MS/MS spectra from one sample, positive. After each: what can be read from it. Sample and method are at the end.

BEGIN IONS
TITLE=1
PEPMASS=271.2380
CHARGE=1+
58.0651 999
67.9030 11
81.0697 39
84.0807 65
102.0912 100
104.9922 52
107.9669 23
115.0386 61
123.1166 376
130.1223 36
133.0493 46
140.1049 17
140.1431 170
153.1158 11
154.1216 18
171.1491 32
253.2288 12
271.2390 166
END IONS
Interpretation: Fragment formulas: 140.1431 C9H18N+, 123.1166 C9H15+, 102.0912 C5H12NO+, 58.0651 C3H8N+. C15H31N2O2+; most likely C15H30N2O2 as [M+H]+. No structure assigned. Confidence 0.89. Retention 44 s. Energy setting: 30.

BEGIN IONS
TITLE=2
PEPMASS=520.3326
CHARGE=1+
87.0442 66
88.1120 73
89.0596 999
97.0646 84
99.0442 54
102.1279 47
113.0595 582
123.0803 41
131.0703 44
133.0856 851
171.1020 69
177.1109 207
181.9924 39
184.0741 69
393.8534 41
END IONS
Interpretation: Main product ions: 177.1109 C8H17O4+, 171.1020 C9H15O3+, 133.0856 C6H13O3+, 113.0595 C6H9O2+, 97.0646 C6H9O+, 89.0596 C4H9O2+. C22H46O12, seen as [M+NH4]+; assigned to undecaethylene glycol, OCCOCCOCCOCCOCCOCCOCCOCCOCCOCCOCCO. Confidence 0.91. Retention 39 s. Energy setting: 30.
Candidates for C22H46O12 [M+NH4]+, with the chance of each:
  undecaethylene glycol, OCCOCCOCCOCCOCCOCCOCCOCCOCCOCCOCCO 0.91
  other 0.09

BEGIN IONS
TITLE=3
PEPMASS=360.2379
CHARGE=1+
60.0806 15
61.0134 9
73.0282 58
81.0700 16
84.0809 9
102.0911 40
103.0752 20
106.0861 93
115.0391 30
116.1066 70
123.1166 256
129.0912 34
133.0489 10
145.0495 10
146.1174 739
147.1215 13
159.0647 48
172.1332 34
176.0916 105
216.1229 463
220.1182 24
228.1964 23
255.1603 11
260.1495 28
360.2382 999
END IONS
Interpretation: Assigned ions: 216.1229 C10H18NO4+, 176.0916 C7H14NO4+, 146.1174 C7H16NO2+, 123.1166 C9H15+. C18H34NO6+; most likely C18H33NO6 as [M+H]+. No structure assigned. Confidence 0.87. Retention 48 s. Energy setting: 30.
Candidates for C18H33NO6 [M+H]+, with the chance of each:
  COC(=O)CCC(=O)OC1CC(C)(C)N(OCC(C)(C)O)C(C)(C)C1 0.34
  CC(C)(O)CON1C(C)(C)CC(OC(=O)CCCC(=O)O)CC1(C)C 0.11
  other 0.55

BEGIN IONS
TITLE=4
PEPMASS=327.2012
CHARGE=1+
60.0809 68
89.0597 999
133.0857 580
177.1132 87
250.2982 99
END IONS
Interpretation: Fragments: 133.0857 C6H13O3+, 89.0597 C4H9O2+. C14H30O8, seen as [M+H]+; assigned to heptaethylene glycol, OCCOCCOCCOCCOCCOCCOCCO. Likely class: Organooxygen compounds. Confidence 0.97. Retention 40 s. Energy setting: 30.
Candidates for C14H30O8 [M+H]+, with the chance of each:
  heptaethylene glycol, OCCOCCOCCOCCOCCOCCOCCO 0.97
  other 0.03

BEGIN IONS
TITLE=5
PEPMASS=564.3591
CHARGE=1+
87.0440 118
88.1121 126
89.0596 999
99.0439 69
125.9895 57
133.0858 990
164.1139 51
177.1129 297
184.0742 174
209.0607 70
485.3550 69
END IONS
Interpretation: C24H50O13, seen as [M+NH4]+; assigned to dodecaethylene glycol, OCCOCCOCCOCCOCCOCCOCCOCCOCCOCCOCCOCCO. Likely class: Organooxygen compounds. Confidence 0.94. Retention 40 s. Energy setting: 30.
Candidates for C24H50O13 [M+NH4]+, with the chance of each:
  dodecaethylene glycol, OCCOCCOCCOCCOCCOCCOCCOCCOCCOCCOCCOCCO 0.94
  other 0.06

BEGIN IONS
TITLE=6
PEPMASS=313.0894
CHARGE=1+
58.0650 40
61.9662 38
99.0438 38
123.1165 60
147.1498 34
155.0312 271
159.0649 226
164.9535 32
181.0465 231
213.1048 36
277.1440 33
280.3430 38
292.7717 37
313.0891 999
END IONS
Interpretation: Peaks explained: 181.0465 C7H10NaO4+, 159.0649 C7H11O4+, 155.0312 C5H8NaO4+. C12H18NaO8+; most likely C12H18O8 as [M+Na]+. No structure assigned. Confidence 0.97. Retention 47 s. Energy setting: 30.
Candidates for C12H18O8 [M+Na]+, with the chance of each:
  2-(2-acetyloxypropanoyloxy)ethyl 2-acetyloxypropanoate, CC(=O)OC(C)C(=O)OCCOC(=O)C(C)OC(C)=O 0.13
  COC(=O)CCC(=O)OCCOC(=O)CCC(=O)OC 0.08
  other 0.79

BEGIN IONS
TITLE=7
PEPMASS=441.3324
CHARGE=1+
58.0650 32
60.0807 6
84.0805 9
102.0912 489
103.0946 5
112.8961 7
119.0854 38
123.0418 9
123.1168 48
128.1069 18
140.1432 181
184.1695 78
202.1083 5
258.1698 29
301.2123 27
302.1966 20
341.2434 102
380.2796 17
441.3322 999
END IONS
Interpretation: Assigned ions: 140.1432 C9H18N+, 102.0912 C5H12NO+. Composition C24H45N2O5+; not identified further. Confidence 0.99. Retention 43 s. Energy setting: 30.

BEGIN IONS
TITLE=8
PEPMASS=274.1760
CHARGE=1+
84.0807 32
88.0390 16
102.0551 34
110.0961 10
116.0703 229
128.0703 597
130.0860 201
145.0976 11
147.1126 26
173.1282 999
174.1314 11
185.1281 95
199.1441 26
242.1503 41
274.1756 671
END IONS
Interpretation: Peaks explained: 242.1503 C11H20N3O3+, 185.1281 C9H17N2O2+, 173.1282 C8H17N2O2+, 130.0860 C6H12NO2+, 128.0703 C6H10NO2+, 116.0703 C5H10NO2+. Best ion formula, uncertain: C12H24N3O4+. Confidence 0.80. Retention 48 s. Energy setting: 30.

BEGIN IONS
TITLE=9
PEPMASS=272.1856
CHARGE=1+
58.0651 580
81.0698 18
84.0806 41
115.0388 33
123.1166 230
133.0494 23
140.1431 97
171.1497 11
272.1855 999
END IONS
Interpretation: Fragment formulas: 140.1431 C9H18N+, 123.1166 C9H15+, 58.0651 C3H8N+. Composition C14H26NO4+; not identified further. Confidence 1.00. Retention 42 s. Energy setting: 30.

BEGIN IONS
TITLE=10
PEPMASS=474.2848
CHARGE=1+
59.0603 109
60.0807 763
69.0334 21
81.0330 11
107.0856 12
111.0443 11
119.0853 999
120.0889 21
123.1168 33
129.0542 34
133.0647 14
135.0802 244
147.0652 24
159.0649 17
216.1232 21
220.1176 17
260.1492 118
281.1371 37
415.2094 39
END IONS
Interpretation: Fragment formulas: 135.0802 C9H11O+, 119.0853 C9H11+, 60.0807 C3H10N+. Best ion formula, uncertain: C27H40NO6+. Confidence 0.69. Retention 48 s. Energy setting: 30.

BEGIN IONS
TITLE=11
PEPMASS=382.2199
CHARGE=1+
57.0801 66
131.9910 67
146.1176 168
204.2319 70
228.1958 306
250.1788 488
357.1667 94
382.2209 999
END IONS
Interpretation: Composition C18H33NNaO6+; not identified further. This ion alone may not settle the call. Confidence 0.94. Retention 46 s. Energy setting: 30.

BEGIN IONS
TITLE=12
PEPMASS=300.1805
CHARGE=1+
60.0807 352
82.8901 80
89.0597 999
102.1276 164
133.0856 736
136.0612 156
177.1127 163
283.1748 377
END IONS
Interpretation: Peaks explained: 133.0856 C6H13O3+, 102.1276 C6H16N+, 89.0597 C4H9O2+, 60.0807 C3H10N+. Composition C15H26NO5+; not identified further. Confidence 0.99. Retention 41 s. Energy setting: 30.

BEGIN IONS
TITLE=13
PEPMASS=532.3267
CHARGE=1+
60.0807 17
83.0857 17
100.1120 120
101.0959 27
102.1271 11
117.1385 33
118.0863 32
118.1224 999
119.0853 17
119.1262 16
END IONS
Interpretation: Level 4: C30H46NO7+. Retention 42 s. Energy setting: 30.

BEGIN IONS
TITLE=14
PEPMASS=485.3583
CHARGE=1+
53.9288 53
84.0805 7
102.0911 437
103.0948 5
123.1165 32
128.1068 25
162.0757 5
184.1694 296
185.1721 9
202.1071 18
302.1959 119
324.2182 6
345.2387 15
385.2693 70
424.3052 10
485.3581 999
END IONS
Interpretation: Composition C26H49N2O6+; not identified further. Confidence 1.00. Retention 47 s. Energy setting: 30.

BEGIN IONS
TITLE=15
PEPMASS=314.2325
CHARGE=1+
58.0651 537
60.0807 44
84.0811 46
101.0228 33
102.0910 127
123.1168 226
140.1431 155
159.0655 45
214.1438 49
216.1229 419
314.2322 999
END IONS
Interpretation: Composition C17H32NO4+; not identified further. Confidence 1.00. Retention 47 s. Energy setting: 30.

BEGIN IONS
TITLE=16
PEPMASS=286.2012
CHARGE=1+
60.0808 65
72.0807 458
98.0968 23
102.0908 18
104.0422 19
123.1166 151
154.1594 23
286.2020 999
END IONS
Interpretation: Peaks explained: 154.1594 C10H20N+, 123.1166 C9H15+, 102.0908 C5H12NO+, 98.0968 C6H12N+, 72.0807 C4H10N+, 60.0808 C3H10N+. Composition C15H28NO4+; not identified further. Confidence 1.00. Retention 43 s. Energy setting: 30.

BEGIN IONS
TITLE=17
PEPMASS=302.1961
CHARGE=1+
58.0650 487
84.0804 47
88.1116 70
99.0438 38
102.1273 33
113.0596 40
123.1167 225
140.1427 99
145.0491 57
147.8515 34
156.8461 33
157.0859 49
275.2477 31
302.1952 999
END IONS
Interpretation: Assigned ions: 140.1427 C9H18N+, 123.1167 C9H15+, 58.0650 C3H8N+. C15H28NO5+; most likely C15H27NO5 as [M+H]+. No structure assigned. Likely class: Fatty Acyls. Confidence 0.93. Retention 40 s. Energy setting: 30.
Candidates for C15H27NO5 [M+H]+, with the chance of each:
  CC1(C)CC(OC(=O)CCC(=O)OCCO)CC(C)(C)N1 0.45
  CC1(C)CC(OCCOC(=O)CCC(=O)O)CC(C)(C)N1 (in silico) 0.03
  other 0.52

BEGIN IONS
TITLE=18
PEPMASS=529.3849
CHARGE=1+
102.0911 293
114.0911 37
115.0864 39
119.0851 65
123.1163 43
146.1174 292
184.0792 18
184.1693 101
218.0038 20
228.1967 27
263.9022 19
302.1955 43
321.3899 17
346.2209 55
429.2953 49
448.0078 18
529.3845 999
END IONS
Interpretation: Assigned ions: 429.2953 C22H41N2O6+, 346.2209 C17H32NO6+, 184.1693 C11H22NO+, 146.1174 C7H16NO2+, 119.0851 C9H11+, 102.0911 C5H12NO+. Composition C28H53N2O7+; not identified further. Confidence 0.97. Retention 46 s. Energy setting: 30.

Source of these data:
Mass spectrometer: Thermo Orbitrap ID-X Tribrid
Run type: pooled QC
Method: positive mode lipidomics, C18
Sample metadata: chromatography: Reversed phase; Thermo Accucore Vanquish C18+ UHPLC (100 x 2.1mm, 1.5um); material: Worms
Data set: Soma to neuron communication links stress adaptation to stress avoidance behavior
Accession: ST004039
